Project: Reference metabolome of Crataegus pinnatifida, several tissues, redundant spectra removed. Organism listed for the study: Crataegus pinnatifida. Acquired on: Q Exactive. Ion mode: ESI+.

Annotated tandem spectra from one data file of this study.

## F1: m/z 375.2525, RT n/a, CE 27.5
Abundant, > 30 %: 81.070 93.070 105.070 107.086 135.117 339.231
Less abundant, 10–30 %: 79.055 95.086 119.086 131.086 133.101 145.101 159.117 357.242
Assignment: [M+H]+ of Digitoxigenin (C23H34O4); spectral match. CC12CCC(O)CC1CCC1C2CCC2(C)C(C3=CC(=O)OC3)CCC12O. (Steroids and steroid derivatives).
Peak assignments: m/z 357.242 C23H33O3+ loss of H2O; m/z 339.231 C23H31O2+ loss of 2 H2O; m/z 159.117 C12H15+; m/z 145.101 C11H13+; m/z 135.117 C10H15+; m/z 133.101 C10H13+; m/z 131.086 C10H11+; m/z 119.086 C9H11+; m/z 107.086 C8H11+; m/z 105.070 C8H9+; m/z 95.086 C7H11+; m/z 93.070 C7H9+; m/z 81.070 C6H9+; m/z 79.055 C6H7+

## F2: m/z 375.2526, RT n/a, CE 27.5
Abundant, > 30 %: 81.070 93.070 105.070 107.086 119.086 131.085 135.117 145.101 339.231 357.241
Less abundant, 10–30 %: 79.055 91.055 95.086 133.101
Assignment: Putatively Digitoxigenin (C23H34O4, [M+H]+): CC12CCC(O)CC1CCC1C2CCC2(C)C(C3=CC(=O)OC3)CCC12O Regioisomers cannot be ruled out by MS2.
Peak assignments: m/z 339.231 C23H31O2+ loss of 2 H2O; m/z 145.101 C11H13+; m/z 135.117 C10H15+; m/z 133.101 C10H13+; m/z 131.085 C10H11+; m/z 119.086 C9H11+; m/z 107.086 C8H11+; m/z 105.070 C8H9+; m/z 95.086 C7H11+; m/z 93.070 C7H9+; m/z 91.055 C7H7+; m/z 81.070 C6H9+; m/z 79.055 C6H7+

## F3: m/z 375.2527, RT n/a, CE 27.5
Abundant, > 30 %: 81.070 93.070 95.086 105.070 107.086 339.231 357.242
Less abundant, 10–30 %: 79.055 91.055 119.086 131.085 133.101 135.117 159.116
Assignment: [M+H]+, C23H34O4, CC12CCC(O)CC1CCC1C2CCC2(C)C(C3=CC(=O)OC3)CCC12O, Digitoxigenin [level 2]. Class: Steroids and steroid derivatives.
Peak assignments: m/z 357.242 C23H33O3+ loss of H2O; m/z 339.231 C23H31O2+ loss of 2 H2O; m/z 159.116 C12H15+; m/z 135.117 C10H15+; m/z 133.101 C10H13+; m/z 131.085 C10H11+; m/z 119.086 C9H11+; m/z 107.086 C8H11+; m/z 105.070 C8H9+; m/z 95.086 C7H11+; m/z 93.070 C7H9+; m/z 91.055 C7H7+; m/z 81.070 C6H9+; m/z 79.055 C6H7+

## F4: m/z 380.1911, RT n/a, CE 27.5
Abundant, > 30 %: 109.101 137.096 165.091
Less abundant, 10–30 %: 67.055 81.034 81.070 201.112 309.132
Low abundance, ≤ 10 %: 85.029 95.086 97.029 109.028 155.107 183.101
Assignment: C16H30NO9+; most likely C16H26O9 as [M+NH4]+. No structure assigned. Confidence 0.96.
Peak assignments: m/z 201.112 C10H17O4+ loss of C6H13NO5; m/z 183.101 C10H15O3+ loss of C6H15NO6; m/z 165.091 C10H13O2+; m/z 155.107 C9H15O2+; m/z 137.096 C9H13O+; m/z 109.101 C8H13+; m/z 109.028 C6H5O2+; m/z 97.029 C5H5O2+; m/z 95.086 C7H11+; m/z 85.029 C4H5O2+; m/z 81.070 C6H9+; m/z 81.034 C5H5O+; m/z 67.055 C5H7+

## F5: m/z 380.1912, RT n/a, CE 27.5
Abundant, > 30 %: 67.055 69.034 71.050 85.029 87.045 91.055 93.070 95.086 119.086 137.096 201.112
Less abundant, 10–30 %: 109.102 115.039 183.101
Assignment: C16H30NO9+; most likely C16H26O9 as [M+NH4]+. No structure assigned. Confidence 1.00.
Peak assignments: m/z 201.112 C10H17O4+ loss of C6H13NO5; m/z 183.101 C10H15O3+ loss of C6H15NO6; m/z 137.096 C9H13O+; m/z 119.086 C9H11+; m/z 115.039 C5H7O3+; m/z 109.102 C8H13+; m/z 95.086 C7H11+; m/z 93.070 C7H9+; m/z 91.055 C7H7+; m/z 87.045 C4H7O2+; m/z 85.029 C4H5O2+; m/z 71.050 C4H7O+; m/z 69.034 C4H5O+; m/z 67.055 C5H7+

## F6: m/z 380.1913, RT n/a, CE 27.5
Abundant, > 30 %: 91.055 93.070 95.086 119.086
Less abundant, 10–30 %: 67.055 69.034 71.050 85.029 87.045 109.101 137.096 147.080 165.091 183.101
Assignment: C16H30NO9+; most likely C16H26O9 as [M+NH4]+. No structure assigned. Confidence 0.91.
Peak assignments: m/z 183.101 C10H15O3+ loss of C6H15NO6; m/z 165.091 C10H13O2+; m/z 147.080 C10H11O+; m/z 137.096 C9H13O+; m/z 119.086 C9H11+; m/z 109.101 C8H13+; m/z 95.086 C7H11+; m/z 93.070 C7H9+; m/z 91.055 C7H7+; m/z 87.045 C4H7O2+; m/z 85.029 C4H5O2+; m/z 71.050 C4H7O+; m/z 69.034 C4H5O+; m/z 67.055 C5H7+

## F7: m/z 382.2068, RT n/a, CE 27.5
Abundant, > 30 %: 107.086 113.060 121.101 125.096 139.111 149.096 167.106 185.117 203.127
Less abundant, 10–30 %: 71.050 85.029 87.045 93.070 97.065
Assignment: C16H32NO9+; most likely C16H28O9 as [M+NH4]+. No structure assigned. Confidence 0.98.
Peak assignments: m/z 203.127 C10H19O4+ loss of C6H13NO5; m/z 185.117 C10H17O3+ loss of C6H15NO6; m/z 167.106 C10H15O2+; m/z 149.096 C10H13O+; m/z 139.111 C9H15O+; m/z 125.096 C8H13O+; m/z 121.101 C9H13+; m/z 113.060 C6H9O2+; m/z 107.086 C8H11+; m/z 97.065 C6H9O+; m/z 93.070 C7H9+; m/z 87.045 C4H7O2+; m/z 85.029 C4H5O2+; m/z 71.050 C4H7O+

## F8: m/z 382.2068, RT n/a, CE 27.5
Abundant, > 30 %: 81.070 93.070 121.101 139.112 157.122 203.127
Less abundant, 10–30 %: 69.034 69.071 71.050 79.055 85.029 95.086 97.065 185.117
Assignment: C16H32NO9+; most likely C16H28O9 as [M+NH4]+. No structure assigned. Class: Fatty Acyls. Confidence 0.99.
Peak assignments: m/z 203.127 C10H19O4+ loss of C6H13NO5; m/z 185.117 C10H17O3+ loss of C6H15NO6; m/z 157.122 C9H17O2+; m/z 139.112 C9H15O+; m/z 121.101 C9H13+; m/z 97.065 C6H9O+; m/z 95.086 C7H11+; m/z 93.070 C7H9+; m/z 85.029 C4H5O2+; m/z 81.070 C6H9+; m/z 79.055 C6H7+; m/z 71.050 C4H7O+; m/z 69.071 C5H9+; m/z 69.034 C4H5O+

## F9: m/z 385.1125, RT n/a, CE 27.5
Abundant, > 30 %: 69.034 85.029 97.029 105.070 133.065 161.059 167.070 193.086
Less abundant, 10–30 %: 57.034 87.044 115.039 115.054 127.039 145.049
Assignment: C17H21O10+; most likely C17H20O10 as [M+H]+. No structure assigned. Confidence 0.90.
Peak assignments: m/z 193.086 C11H13O3+ loss of C6H8O7; m/z 167.070 C9H11O3+; m/z 161.059 C10H9O2+; m/z 145.049 C6H9O4+; m/z 133.065 C9H9O+; m/z 127.039 C6H7O3+; m/z 115.054 C9H7+; m/z 115.039 C5H7O3+; m/z 105.070 C8H9+; m/z 97.029 C5H5O2+; m/z 87.044 C4H7O2+; m/z 85.029 C4H5O2+; m/z 69.034 C4H5O+; m/z 57.034 C3H5O+

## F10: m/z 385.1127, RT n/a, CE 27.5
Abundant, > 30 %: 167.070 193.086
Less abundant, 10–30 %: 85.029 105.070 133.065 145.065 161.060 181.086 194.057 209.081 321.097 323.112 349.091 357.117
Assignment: C17H21O10+; most likely C17H20O10 as [M+H]+. No structure assigned. Confidence 0.77.
Peak assignments: m/z 357.117 C16H21O9+ loss of CO; m/z 349.091 C17H17O8+ loss of 2 H2O; m/z 323.112 C16H19O7+ loss of CH2O3; m/z 321.097 C16H17O7+ loss of CH2O2 + H2O; m/z 209.081 C11H13O4+ loss of C6H8O6; m/z 194.057 C10H10O4+•; m/z 193.086 C11H13O3+ loss of C6H8O7; m/z 181.086 C10H13O3+; m/z 167.070 C9H11O3+; m/z 161.060 C10H9O2+; m/z 145.065 C10H9O+; m/z 133.065 C9H9O+; m/z 105.070 C8H9+; m/z 85.029 C4H5O2+

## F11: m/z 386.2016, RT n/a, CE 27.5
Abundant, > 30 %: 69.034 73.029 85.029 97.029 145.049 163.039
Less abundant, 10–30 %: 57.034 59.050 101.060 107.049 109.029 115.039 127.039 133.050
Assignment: C15H32NO10+; most likely C15H28O10 as [M+NH4]+. No structure assigned. Confidence 0.96.
Peak assignments: m/z 163.039 C9H7O3+; m/z 145.049 C6H9O4+; m/z 133.050 C5H9O4+; m/z 127.039 C6H7O3+; m/z 115.039 C5H7O3+; m/z 109.029 C6H5O2+; m/z 107.049 C7H7O+; m/z 101.060 C5H9O2+; m/z 97.029 C5H5O2+; m/z 85.029 C4H5O2+; m/z 73.029 C3H5O2+; m/z 69.034 C4H5O+; m/z 59.050 C3H7O+; m/z 57.034 C3H5O+

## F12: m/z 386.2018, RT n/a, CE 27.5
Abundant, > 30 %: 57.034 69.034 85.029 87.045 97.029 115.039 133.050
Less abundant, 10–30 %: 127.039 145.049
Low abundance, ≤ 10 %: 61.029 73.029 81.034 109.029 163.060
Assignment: C15H32NO10+; most likely C15H28O10 as [M+NH4]+. No structure assigned. Confidence 0.99.
Peak assignments: m/z 163.060 C6H11O5+; m/z 145.049 C6H9O4+; m/z 133.050 C5H9O4+; m/z 127.039 C6H7O3+; m/z 115.039 C5H7O3+; m/z 109.029 C6H5O2+; m/z 97.029 C5H5O2+; m/z 87.045 C4H7O2+; m/z 85.029 C4H5O2+; m/z 81.034 C5H5O+; m/z 73.029 C3H5O2+; m/z 69.034 C4H5O+; m/z 61.029 C2H5O2+; m/z 57.034 C3H5O+

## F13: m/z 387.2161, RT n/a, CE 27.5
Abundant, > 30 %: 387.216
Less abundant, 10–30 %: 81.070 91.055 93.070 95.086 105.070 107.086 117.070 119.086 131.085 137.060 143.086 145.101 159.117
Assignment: C23H31O5+; most likely C23H30O5 as [M+H]+. No structure assigned. Confidence 0.82.
Peak assignments: m/z 387.216 C23H31O5+ (precursor); m/z 159.117 C12H15+; m/z 145.101 C11H13+; m/z 143.086 C11H11+; m/z 137.060 C8H9O2+; m/z 131.085 C10H11+; m/z 119.086 C9H11+; m/z 117.070 C9H9+; m/z 107.086 C8H11+; m/z 105.070 C8H9+; m/z 95.086 C7H11+; m/z 93.070 C7H9+; m/z 91.055 C7H7+; m/z 81.070 C6H9+

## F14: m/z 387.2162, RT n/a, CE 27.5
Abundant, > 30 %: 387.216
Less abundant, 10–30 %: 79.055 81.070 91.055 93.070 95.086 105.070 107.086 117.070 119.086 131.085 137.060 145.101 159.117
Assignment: C23H31O5+; most likely C23H30O5 as [M+H]+. No structure assigned. Class: Steroids and steroid derivatives. Confidence 0.82.
Peak assignments: m/z 387.216 C23H31O5+ (precursor); m/z 159.117 C12H15+; m/z 145.101 C11H13+; m/z 137.060 C8H9O2+; m/z 131.085 C10H11+; m/z 119.086 C9H11+; m/z 117.070 C9H9+; m/z 107.086 C8H11+; m/z 105.070 C8H9+; m/z 95.086 C7H11+; m/z 93.070 C7H9+; m/z 91.055 C7H7+; m/z 81.070 C6H9+; m/z 79.055 C6H7+

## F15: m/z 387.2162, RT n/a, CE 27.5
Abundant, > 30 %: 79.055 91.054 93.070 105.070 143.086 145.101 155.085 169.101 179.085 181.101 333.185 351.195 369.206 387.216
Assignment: Ion formula C23H31O5+; adduct and structure open. Confidence 0.99.
Peak assignments: m/z 387.216 C23H31O5+ (precursor); m/z 369.206 C23H29O4+ loss of H2O; m/z 351.195 C23H27O3+ loss of 2 H2O; m/z 333.185 C23H25O2+ loss of 3 H2O; m/z 181.101 C14H13+; m/z 169.101 C13H13+; m/z 155.085 C12H11+; m/z 145.101 C11H13+; m/z 143.086 C11H11+; m/z 105.070 C8H9+; m/z 93.070 C7H9+; m/z 91.054 C7H7+; m/z 79.055 C6H7+

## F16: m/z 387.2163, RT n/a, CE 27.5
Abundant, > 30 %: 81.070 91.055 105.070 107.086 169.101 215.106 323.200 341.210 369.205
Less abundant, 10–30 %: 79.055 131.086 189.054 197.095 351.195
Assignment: C23H31O5+; most likely C23H30O5 as [M+H]+. No structure assigned. Class: Steroids and steroid derivatives. Confidence 0.72.
Peak assignments: m/z 369.205 C23H29O4+ loss of H2O; m/z 351.195 C23H27O3+ loss of 2 H2O; m/z 341.210 C22H29O3+ loss of CH2O2; m/z 323.200 C22H27O2+ loss of CH2O2 + H2O; m/z 215.106 C14H15O2+ loss of C9H16O3; m/z 197.095 C14H13O+ loss of C9H18O4; m/z 189.054 C11H9O3+ loss of C12H22O2; m/z 169.101 C13H13+; m/z 131.086 C10H11+; m/z 107.086 C8H11+; m/z 105.070 C8H9+; m/z 91.055 C7H7+; m/z 81.070 C6H9+; m/z 79.055 C6H7+
Ranked candidates for C23H30O5 [M+H]+: Hyrcanogenin, CC12CCC3C(CCC4=CC(O)CCC43C=O)C1(O)CCC2C1=CC(=O)OC1 6%; CC12CCC3C(CCC4CC(O)C(O)CC43C=O)C1=CCC2C1=CC(=O)OC1 5%; CC12CCC3C45CCCCC4CCC3(OC5=O)C1(O)CCC2C1=CC(=O)OC1 5%; CC12CCC(O)CC1CCC1C3=CCC(C4=CC(=O)OC4)C3(C(=O)O)CCC12 (in silico) 4%; other 80%

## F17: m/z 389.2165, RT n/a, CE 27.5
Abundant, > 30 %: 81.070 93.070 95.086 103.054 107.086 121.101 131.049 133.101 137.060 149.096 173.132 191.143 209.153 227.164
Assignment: C19H33O8+; most likely C19H32O8 as [M+H]+. No structure assigned. Class: Fatty Acyls. Confidence 0.94.
Peak assignments: m/z 227.164 C13H23O3+ loss of C6H10O5; m/z 209.153 C13H21O2+ loss of C6H12O6; m/z 191.143 C13H19O+ loss of C6H14O7; m/z 173.132 C13H17+; m/z 149.096 C10H13O+; m/z 137.060 C8H9O2+; m/z 133.101 C10H13+; m/z 131.049 C9H7O+; m/z 121.101 C9H13+; m/z 107.086 C8H11+; m/z 103.054 C8H7+; m/z 95.086 C7H11+; m/z 93.070 C7H9+; m/z 81.070 C6H9+

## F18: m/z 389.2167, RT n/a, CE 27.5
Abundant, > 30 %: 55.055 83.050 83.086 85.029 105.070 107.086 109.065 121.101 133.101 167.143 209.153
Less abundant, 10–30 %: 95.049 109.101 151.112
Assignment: C19H33O8+; most likely C19H32O8 as [M+H]+. No structure assigned. Confidence 0.90.
Peak assignments: m/z 209.153 C13H21O2+ loss of C6H12O6; m/z 167.143 C11H19O+; m/z 151.112 C10H15O+; m/z 133.101 C10H13+; m/z 121.101 C9H13+; m/z 109.101 C8H13+; m/z 109.065 C7H9O+; m/z 107.086 C8H11+; m/z 105.070 C8H9+; m/z 95.049 C6H7O+; m/z 85.029 C4H5O2+; m/z 83.086 C6H11+; m/z 83.050 C5H7O+; m/z 55.055 C4H7+

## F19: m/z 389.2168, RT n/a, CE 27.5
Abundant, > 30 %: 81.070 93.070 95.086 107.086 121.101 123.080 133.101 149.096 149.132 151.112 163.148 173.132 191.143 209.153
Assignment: C19H33O8+; most likely C19H32O8 as [M+H]+. No structure assigned. Class: Fatty Acyls. Confidence 0.98.
Peak assignments: m/z 209.153 C13H21O2+ loss of C6H12O6; m/z 191.143 C13H19O+ loss of C6H14O7; m/z 173.132 C13H17+; m/z 163.148 C12H19+; m/z 151.112 C10H15O+; m/z 149.132 C11H17+; m/z 149.096 C10H13O+; m/z 133.101 C10H13+; m/z 123.080 C8H11O+; m/z 121.101 C9H13+; m/z 107.086 C8H11+; m/z 95.086 C7H11+; m/z 93.070 C7H9+; m/z 81.070 C6H9+

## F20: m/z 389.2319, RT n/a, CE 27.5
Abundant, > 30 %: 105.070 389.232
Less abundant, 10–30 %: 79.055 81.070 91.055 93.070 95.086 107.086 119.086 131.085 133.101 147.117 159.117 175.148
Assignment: C23H33O5+; most likely C23H32O5 as [M+H]+. No structure assigned. Class: Steroids and steroid derivatives. Confidence 0.91.
Peak assignments: m/z 389.232 C23H33O5+ (precursor); m/z 175.148 C13H19+; m/z 159.117 C12H15+; m/z 147.117 C11H15+; m/z 133.101 C10H13+; m/z 131.085 C10H11+; m/z 119.086 C9H11+; m/z 107.086 C8H11+; m/z 105.070 C8H9+; m/z 95.086 C7H11+; m/z 93.070 C7H9+; m/z 91.055 C7H7+; m/z 81.070 C6H9+; m/z 79.055 C6H7+
Ranked candidates for C23H32O5 [M+H]+: CC12CCC(O)CC1CCC1C2CCC2(C)C(O)(C3=CC(=O)OC3)CC3OC312 6%; CC12CCC(O)CC1CCC1C2C(O)CC2(C)C(C3=CC(=O)OC3)C=CC12O (in silico) 4%; other 90%

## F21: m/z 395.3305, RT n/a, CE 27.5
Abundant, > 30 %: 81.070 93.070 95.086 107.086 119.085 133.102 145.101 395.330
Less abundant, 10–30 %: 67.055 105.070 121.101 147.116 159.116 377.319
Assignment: Ion formula C28H43O+; adduct and structure open. Confidence 0.99.
Peak assignments: m/z 395.330 C28H43O+ (precursor); m/z 159.116 C12H15+; m/z 147.116 C11H15+; m/z 145.101 C11H13+; m/z 133.102 C10H13+; m/z 121.101 C9H13+; m/z 119.085 C9H11+; m/z 107.086 C8H11+; m/z 105.070 C8H9+; m/z 95.086 C7H11+; m/z 93.070 C7H9+; m/z 81.070 C6H9+; m/z 67.055 C5H7+

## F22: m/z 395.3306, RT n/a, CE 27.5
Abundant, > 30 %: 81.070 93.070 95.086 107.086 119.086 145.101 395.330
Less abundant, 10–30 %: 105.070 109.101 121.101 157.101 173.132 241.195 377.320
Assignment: Ion formula C28H43O+; adduct and structure open. Confidence 0.97.
Peak assignments: m/z 395.330 C28H43O+ (precursor); m/z 377.320 C28H41+ loss of H2O; m/z 241.195 C18H25+ loss of C10H18O; m/z 173.132 C13H17+; m/z 157.101 C12H13+; m/z 145.101 C11H13+; m/z 121.101 C9H13+; m/z 119.086 C9H11+; m/z 109.101 C8H13+; m/z 107.086 C8H11+; m/z 105.070 C8H9+; m/z 95.086 C7H11+; m/z 93.070 C7H9+; m/z 81.070 C6H9+

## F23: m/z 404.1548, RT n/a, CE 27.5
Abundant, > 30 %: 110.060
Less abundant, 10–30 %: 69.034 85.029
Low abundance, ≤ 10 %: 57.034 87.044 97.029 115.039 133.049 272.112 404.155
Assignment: Ion formula C17H26NO10+; adduct and structure open. Confidence 1.00.
Peak assignments: m/z 404.155 C17H26NO10+ (precursor); m/z 272.112 C12H18NO6+ loss of C5H8O4; m/z 115.039 C5H7O3+; m/z 110.060 C6H8NO+; m/z 97.029 C5H5O2+; m/z 87.044 C4H7O2+; m/z 85.029 C4H5O2+; m/z 69.034 C4H5O+; m/z 57.034 C3H5O+

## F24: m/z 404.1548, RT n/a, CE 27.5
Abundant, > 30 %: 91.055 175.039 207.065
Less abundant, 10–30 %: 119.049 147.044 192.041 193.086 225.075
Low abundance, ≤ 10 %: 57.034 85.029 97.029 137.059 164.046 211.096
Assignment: C17H26NO10+; most likely C17H22O10 as [M+NH4]+. No structure assigned. Confidence 0.97.
Peak assignments: m/z 225.075 C11H13O5+ loss of C6H13NO5; m/z 211.096 C11H15O4+ loss of C6H11NO6; m/z 207.065 C11H11O4+ loss of C6H15NO6; m/z 193.086 C11H13O3+; m/z 192.041 C10H8O4+•; m/z 175.039 C10H7O3+; m/z 147.044 C9H7O2+; m/z 119.049 C8H7O+; m/z 91.055 C7H7+; m/z 85.029 C4H5O2+; m/z 57.034 C3H5O+
Ranked candidates for C17H22O10 [M+NH4]+: Sinapic acid O-glucoside, COc1cc(C=CC(=O)O)cc(OC)c1OC1OC(CO)C(O)C(O)C1O 49%; Sinapoylhexoside, COc1cc(C=CC(=O)OC2OC(CO)C(O)C(O)C2O)cc(OC)c1O 18%; other 33%

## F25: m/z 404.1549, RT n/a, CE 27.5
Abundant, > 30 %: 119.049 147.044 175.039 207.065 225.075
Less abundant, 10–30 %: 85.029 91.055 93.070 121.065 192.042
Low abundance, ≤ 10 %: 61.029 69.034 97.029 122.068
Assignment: C17H26NO10+; most likely C17H22O10 as [M+NH4]+. No structure assigned. Class: Organooxygen compounds. Confidence 0.98.
Peak assignments: m/z 225.075 C11H13O5+ loss of C6H13NO5; m/z 207.065 C11H11O4+ loss of C6H15NO6; m/z 192.042 C10H8O4+•; m/z 175.039 C10H7O3+; m/z 147.044 C9H7O2+; m/z 121.065 C8H9O+; m/z 119.049 C8H7O+; m/z 97.029 C5H5O2+; m/z 93.070 C7H9+; m/z 91.055 C7H7+; m/z 85.029 C4H5O2+; m/z 69.034 C4H5O+; m/z 61.029 C2H5O2+
Ranked candidates for C17H22O10 [M+NH4]+: Sinapic acid O-glucoside, COc1cc(C=CC(=O)O)cc(OC)c1OC1OC(CO)C(O)C(O)C1O 49%; Sinapoylhexoside, COc1cc(C=CC(=O)OC2OC(CO)C(O)C(O)C2O)cc(OC)c1O 18%; other 33%

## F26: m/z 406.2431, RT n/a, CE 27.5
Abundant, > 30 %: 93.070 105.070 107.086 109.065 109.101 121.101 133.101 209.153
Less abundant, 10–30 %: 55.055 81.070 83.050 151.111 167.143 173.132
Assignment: C19H36NO8+; most likely C19H32O8 as [M+NH4]+. No structure assigned. Class: Prenol lipids. Confidence 0.96.
Peak assignments: m/z 209.153 C13H21O2+ loss of C6H15NO6; m/z 173.132 C13H17+; m/z 167.143 C11H19O+; m/z 151.111 C10H15O+; m/z 133.101 C10H13+; m/z 121.101 C9H13+; m/z 109.101 C8H13+; m/z 109.065 C7H9O+; m/z 107.086 C8H11+; m/z 105.070 C8H9+; m/z 93.070 C7H9+; m/z 83.050 C5H7O+; m/z 81.070 C6H9+; m/z 55.055 C4H7+

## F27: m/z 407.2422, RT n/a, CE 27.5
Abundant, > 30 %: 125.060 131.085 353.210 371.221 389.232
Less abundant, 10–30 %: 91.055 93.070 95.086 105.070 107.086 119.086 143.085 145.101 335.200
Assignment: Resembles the [M+H-H2O]+ spectrum of Gitoxigenin (CC12CCC(O)CC1CCC1C2CCC2(C)C(C3=CC(=O)OC3)C(O)CC12O, m/z 373.2373); the precursor differs by +H2O2. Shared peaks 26, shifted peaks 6. That gives C23H35O6+. The scaffold is a hypothesis.
Peak assignments: m/z 389.232 C23H33O5+ loss of H2O; m/z 371.221 C23H31O4+ loss of 2 H2O; m/z 353.210 C23H29O3+ loss of 3 H2O; m/z 145.101 C11H13+; m/z 143.085 C11H11+; m/z 131.085 C10H11+; m/z 125.060 C7H9O2+; m/z 119.086 C9H11+; m/z 107.086 C8H11+; m/z 105.070 C8H9+; m/z 95.086 C7H11+; m/z 93.070 C7H9+; m/z 91.055 C7H7+

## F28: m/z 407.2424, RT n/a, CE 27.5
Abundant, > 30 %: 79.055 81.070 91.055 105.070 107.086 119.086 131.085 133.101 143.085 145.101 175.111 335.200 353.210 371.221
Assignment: C23H35O6+; most likely C23H34O6 as [M+H]+. No structure assigned. Class: Steroids and steroid derivatives. Confidence 0.93.
Peak assignments: m/z 371.221 C23H31O4+ loss of 2 H2O; m/z 175.111 C12H15O+; m/z 145.101 C11H13+; m/z 143.085 C11H11+; m/z 133.101 C10H13+; m/z 131.085 C10H11+; m/z 119.086 C9H11+; m/z 107.086 C8H11+; m/z 105.070 C8H9+; m/z 91.055 C7H7+; m/z 81.070 C6H9+; m/z 79.055 C6H7+

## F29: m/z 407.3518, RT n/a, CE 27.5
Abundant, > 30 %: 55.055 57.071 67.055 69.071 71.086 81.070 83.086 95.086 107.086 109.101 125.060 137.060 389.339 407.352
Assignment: Ion formula C26H47O3+; adduct and structure open. Confidence 1.00.
Peak assignments: m/z 407.352 C26H47O3+ (precursor); m/z 137.060 C8H9O2+; m/z 125.060 C7H9O2+; m/z 109.101 C8H13+; m/z 107.086 C8H11+; m/z 95.086 C7H11+; m/z 83.086 C6H11+; m/z 81.070 C6H9+; m/z 71.086 C5H11+; m/z 69.071 C5H9+; m/z 67.055 C5H7+; m/z 57.071 C4H9+; m/z 55.055 C4H7+

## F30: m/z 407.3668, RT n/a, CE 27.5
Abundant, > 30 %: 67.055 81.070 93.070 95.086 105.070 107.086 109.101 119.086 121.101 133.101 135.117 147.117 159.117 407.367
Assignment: Ion formula C30H47+; adduct and structure open. Confidence 0.97.
Peak assignments: m/z 407.367 C30H47+ (precursor); m/z 159.117 C12H15+; m/z 147.117 C11H15+; m/z 135.117 C10H15+; m/z 133.101 C10H13+; m/z 121.101 C9H13+; m/z 119.086 C9H11+; m/z 109.101 C8H13+; m/z 107.086 C8H11+; m/z 105.070 C8H9+; m/z 95.086 C7H11+; m/z 93.070 C7H9+; m/z 81.070 C6H9+; m/z 67.055 C5H7+

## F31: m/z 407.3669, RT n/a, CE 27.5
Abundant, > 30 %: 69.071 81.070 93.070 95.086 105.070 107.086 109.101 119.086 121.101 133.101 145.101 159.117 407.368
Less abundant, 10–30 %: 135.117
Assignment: Ion formula C30H47+; adduct and structure open. Confidence 0.97.
Peak assignments: m/z 407.368 C30H47+ (precursor); m/z 159.117 C12H15+; m/z 145.101 C11H13+; m/z 135.117 C10H15+; m/z 133.101 C10H13+; m/z 121.101 C9H13+; m/z 119.086 C9H11+; m/z 109.101 C8H13+; m/z 107.086 C8H11+; m/z 105.070 C8H9+; m/z 95.086 C7H11+; m/z 93.070 C7H9+; m/z 81.070 C6H9+; m/z 69.071 C5H9+

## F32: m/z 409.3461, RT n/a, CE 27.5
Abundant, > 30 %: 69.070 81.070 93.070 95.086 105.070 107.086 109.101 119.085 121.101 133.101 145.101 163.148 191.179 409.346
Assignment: Ion formula C29H45O+; adduct and structure open. Confidence 1.00.
Peak assignments: m/z 409.346 C29H45O+ (precursor); m/z 191.179 C14H23+; m/z 163.148 C12H19+; m/z 145.101 C11H13+; m/z 133.101 C10H13+; m/z 121.101 C9H13+; m/z 119.085 C9H11+; m/z 109.101 C8H13+; m/z 107.086 C8H11+; m/z 105.070 C8H9+; m/z 95.086 C7H11+; m/z 93.070 C7H9+; m/z 81.070 C6H9+; m/z 69.070 C5H9+

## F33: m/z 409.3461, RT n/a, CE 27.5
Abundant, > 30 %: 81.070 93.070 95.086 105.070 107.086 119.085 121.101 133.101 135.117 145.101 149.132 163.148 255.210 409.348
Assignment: Ion formula C29H45O+; adduct and structure open. Confidence 1.00.
Peak assignments: m/z 409.348 C29H45O+ (precursor); m/z 255.210 C19H27+ loss of C10H18O; m/z 163.148 C12H19+; m/z 149.132 C11H17+; m/z 145.101 C11H13+; m/z 135.117 C10H15+; m/z 133.101 C10H13+; m/z 121.101 C9H13+; m/z 119.085 C9H11+; m/z 107.086 C8H11+; m/z 105.070 C8H9+; m/z 95.086 C7H11+; m/z 93.070 C7H9+; m/z 81.070 C6H9+
